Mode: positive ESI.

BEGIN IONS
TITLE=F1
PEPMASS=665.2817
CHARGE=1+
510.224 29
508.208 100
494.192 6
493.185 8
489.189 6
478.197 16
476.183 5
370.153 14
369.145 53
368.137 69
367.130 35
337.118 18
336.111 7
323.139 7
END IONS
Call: Unknown. tR 4.3 min.

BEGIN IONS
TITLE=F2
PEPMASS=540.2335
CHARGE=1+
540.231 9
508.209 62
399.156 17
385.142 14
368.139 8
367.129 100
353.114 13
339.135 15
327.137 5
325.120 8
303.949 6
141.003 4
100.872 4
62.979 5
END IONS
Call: The ion is C28H34N3O8+. (p = 0.95). tR 4.6 min.
Assigned peaks: 540.231 precursor; 508.209 C27H30N3O7+ (loss of CH4O); 399.156 C21H23N2O6+ (loss of C7H11NO2); 385.142 C20H21N2O6+ (loss of C8H13NO2); 367.129 C20H19N2O5+ (loss of C8H15NO3); 353.114 C19H17N2O5+ (loss of C9H17NO3); 339.135 C19H19N2O4+; 325.120 C18H17N2O4+

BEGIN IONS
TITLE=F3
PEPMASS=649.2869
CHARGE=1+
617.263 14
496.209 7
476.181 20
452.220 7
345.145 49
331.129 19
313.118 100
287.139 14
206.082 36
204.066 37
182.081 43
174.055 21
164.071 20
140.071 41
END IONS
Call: The ion is C34H41N4O9+. This ion alone may not settle the call. (p = 0.93). tR 4.7 min.
Assigned peaks: 617.263 C33H37N4O8+ (loss of CH4O); 496.209 C26H30N3O7+ (loss of C8H11NO2); 476.181 C26H26N3O6+ (loss of C8H15NO3); 345.145 C18H21N2O5+; 331.129 C17H19N2O5+; 313.118 C17H17N2O4+; 287.139 C16H19N2O3+; 206.082 C11H12NO3+; 204.066 C11H10NO3+; 182.081 C9H12NO3+; 174.055 C10H8NO2+; 164.071 C9H10NO2+; 140.071 C7H10NO2+

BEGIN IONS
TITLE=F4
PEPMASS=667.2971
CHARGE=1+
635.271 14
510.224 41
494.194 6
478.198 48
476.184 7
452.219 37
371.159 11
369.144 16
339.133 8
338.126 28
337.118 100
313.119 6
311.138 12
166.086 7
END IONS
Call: C34H43N4O10+; most likely C34H42N4O10 as [M+H]+. No structure assigned. (p = 0.93). tR 4.7 min.
Chance of each structure for C34H42N4O10 [M+H]+: COC(=O)C1C(=O)c2c([nH]c(CC3NC(=O)C(C)=C3CCO)c2C)C1c1[nH]c(CC2NC(=O)C(C(O)CO)=C2C)c(C)c1CCC(=O)O (in silico) (0.16); none of these (0.84)
Assigned peaks: 635.271 C33H39N4O9+ (loss of CH4O); 510.224 C27H32N3O7+ (loss of C7H11NO3); 494.194 C26H28N3O7+ (loss of C8H15NO3); 478.198 C26H28N3O6+ (loss of C8H15NO4); 476.184 C26H26N3O6+ (loss of C8H17NO4); 452.219 C25H30N3O5+; 371.159 C17H25NO8+•; 369.144 C20H21N2O5+; 338.126 C19H18N2O4+•; 337.118 C19H17N2O4+; 313.119 C17H17N2O4+; 311.138 C15H21NO6+•; 166.086 C9H12NO2+

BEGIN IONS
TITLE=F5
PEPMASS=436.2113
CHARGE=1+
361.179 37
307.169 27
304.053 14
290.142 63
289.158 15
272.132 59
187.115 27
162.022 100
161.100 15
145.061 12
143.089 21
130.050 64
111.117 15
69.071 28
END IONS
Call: C18H34N3O7S+; most likely C18H33N3O7S as [M+H]+. No structure assigned. (p = 0.98). tR 4.7 min.
Assigned peaks: 361.179 C16H29N2O5S+ (loss of C2H5NO2); 307.169 C13H27N2O4S+ (loss of C5H7NO3); 290.142 C13H24NO4S+ (loss of C5H10N2O3); 289.158 C13H25N2O3S+ (loss of C5H9NO4); 272.132 C13H22NO3S+ (loss of C5H12N2O4); 187.115 C10H19OS+; 162.022 C5H8NO3S+; 161.100 C8H17OS+; 145.061 C5H9N2O3+; 143.089 C8H15S+; 130.050 C5H8NO3+; 111.117 C8H15+; 69.071 C5H9+

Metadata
Organism listed for the study: Viridiplantae
Mass spectrometer: Orbitrap Fusion
Setting: botanical garden, adult live plants
Dataset: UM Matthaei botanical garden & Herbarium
Keywords: Plant peptides
Repository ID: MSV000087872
